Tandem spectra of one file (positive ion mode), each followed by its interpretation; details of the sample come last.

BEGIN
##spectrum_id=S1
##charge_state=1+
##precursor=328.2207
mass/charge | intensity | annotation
70.065 | 21 | C4H8N+
72.083 | 6 | 
86.096 | 8 | C5H12N+
116.071 | 8 | C5H10NO2+
136.083 | 6 | 
139.081 | 5 | 
172.041 | 5 | C10H6NO2+
180.110 | 6 | 
183.146 | 21 | 
184.154 | 7 | 
190.033 | 5 | 
208.109 | 17 | 
211.148 | 5 | 
213.116 | 12 | 
214.124 | 6 | C14H16NO+
215.139 | 55 | C10H19N2O3+
216.145 | 7 | 
229.152 | 100 | C11H21N2O3+ (loss of C5H9NO)
230.155 | 17 | 
276.172 | 9 | C15H22N3O2+ (loss of CH8O2)
322.174 | 8 | 
326.190 | 7 | 
END
Likely formula C16H29N3O4 ([M+H]+, ion C16H30N3O4+). Estimated probability 0.93. RT 2.1 min.
Candidates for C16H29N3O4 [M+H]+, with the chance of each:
Diprotin B, CC(C)CC(NC(=O)C1CCCN1C(=O)C(N)C(C)C)C(=O)O (0.09)
CCC(C)C(NC(=O)C1CCCN1C(=O)C(N)C(C)C)C(=O)O (0.05)
Ile-Pro-Val, CCC(C)C(N)C(=O)N1CCCC1C(=O)NC(C(=O)O)C(C)C (0.04)
other (0.82)

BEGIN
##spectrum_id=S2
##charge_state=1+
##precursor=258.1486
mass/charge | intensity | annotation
146.059 | 16 | C9H8NO+
147.068 | 12 | 
174.049 | 6 | 
175.063 | 56 | 
176.068 | 7 | 
186.054 | 100 | C11H8NO2+ (loss of C5H12)
187.059 | 20 | 
188.071 | 15 | C11H10NO2+ (loss of C5H10)
200.069 | 9 | C12H10NO2+ (loss of C4H10)
201.081 | 3 | 
202.086 | 9 | C12H12NO2+ (loss of C4H8)
258.150 | 78 | precursor
END
Likely formula C16H19NO2 ([M+H]+, ion C16H20NO2+). Class: Quinolines and derivatives. Estimated probability 0.93. RT 4.3 min.
Candidates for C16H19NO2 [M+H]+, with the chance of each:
CCCCCC=Cc1[nH]c2ccccc2c(=O)c1O (in silico) (0.11)
3-[(E)-hept-2-enyl]-1-hydroxyquinolin-4-one, CCCCC=CCc1cn(O)c2ccccc2c1=O (0.10)
other (0.79)

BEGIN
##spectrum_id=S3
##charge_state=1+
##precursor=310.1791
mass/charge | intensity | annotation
130.069 | 31 | 
146.068 | 23 | 
158.067 | 31 | 
159.064 | 88 | 
160.076 | 69 | C10H10NO+
167.081 | 26 | 
172.075 | 100 | 
174.057 | 25 | 
175.062 | 41 | 
176.124 | 22 | 
184.079 | 21 | 
185.085 | 20 | 
198.094 | 47 | 
200.110 | 31 | 
210.097 | 35 | 
212.069 | 30 | C11H11NNaO2+ (loss of C7H14)
213.110 | 24 | 
226.126 | 23 | 
228.113 | 16 | 
256.164 | 29 | 
308.213 | 22 | 
END
Likely formula C18H25NO2 ([M+Na]+, ion C18H25NNaO2+). Another ion of the same compound would help confirm this. Estimated probability 0.93. RT 4.8 min.

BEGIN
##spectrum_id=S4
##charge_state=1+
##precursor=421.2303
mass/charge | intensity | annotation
123.113 | 13 | 
141.088 | 8 | C6H14NaO2+
146.981 | 29 | C2H5NaO4P+
203.046 | 28 | 
212.134 | 11 | 
221.061 | 14 | 
233.966 | 8 | 
247.064 | 13 | 
278.121 | 8 | 
289.005 | 7 | 
320.908 | 6 | 
321.141 | 100 | C12H27NaO6P+
322.146 | 20 | 
323.145 | 4 | 
334.069 | 9 | 
379.163 | 8 | 
419.265 | 20 | 
421.230 | 40 | precursor
END
Tri(butoxyethyl)phosphate, CCCCOCCOP(=O)(OCCOCCCC)OCCOCCCC or a close isomer (C18H39O7P, [M+Na]+). Estimated probability 0.97. RT 5.1 min.
Candidates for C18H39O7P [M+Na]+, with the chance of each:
Tri(butoxyethyl)phosphate, CCCCOCCOP(=O)(OCCOCCCC)OCCOCCCC (0.50)
other (0.50)

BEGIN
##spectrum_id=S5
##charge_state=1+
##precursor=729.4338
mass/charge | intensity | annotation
169.044 | 8 | 
171.060 | 5 | 
239.167 | 14 | C14H23O3+
257.011 | 7 | 
271.895 | 8 | 
315.100 | 100 | 
316.115 | 12 | 
333.113 | 17 | 
334.116 | 5 | 
339.251 | 5 | 
392.232 | 5 | 
430.371 | 7 | 
437.323 | 83 | 
438.323 | 9 | 
439.327 | 6 | 
531.280 | 12 | 
532.282 | 12 | 
583.380 | 27 | C30H56NaO9+
584.393 | 6 | 
585.376 | 7 | 
670.925 | 6 | 
729.435 | 93 | precursor
END
Likely formula C36H66O13 ([M+Na]+, ion C36H66NaO13+). Estimated probability 0.90. RT 5.9 min.
Candidates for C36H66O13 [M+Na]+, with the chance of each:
CCCCCCCCCCCC(CC(=O)OC(CCCCCCC)CC(=O)O)OC1OC(C)C(O)C(O)C1OC1OC(C)C(O)C(O)C1O (in silico) (0.19)
other (0.81)

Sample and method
Species: Pseudomonas aeruginosa
Instrument: microTOF LC
Sample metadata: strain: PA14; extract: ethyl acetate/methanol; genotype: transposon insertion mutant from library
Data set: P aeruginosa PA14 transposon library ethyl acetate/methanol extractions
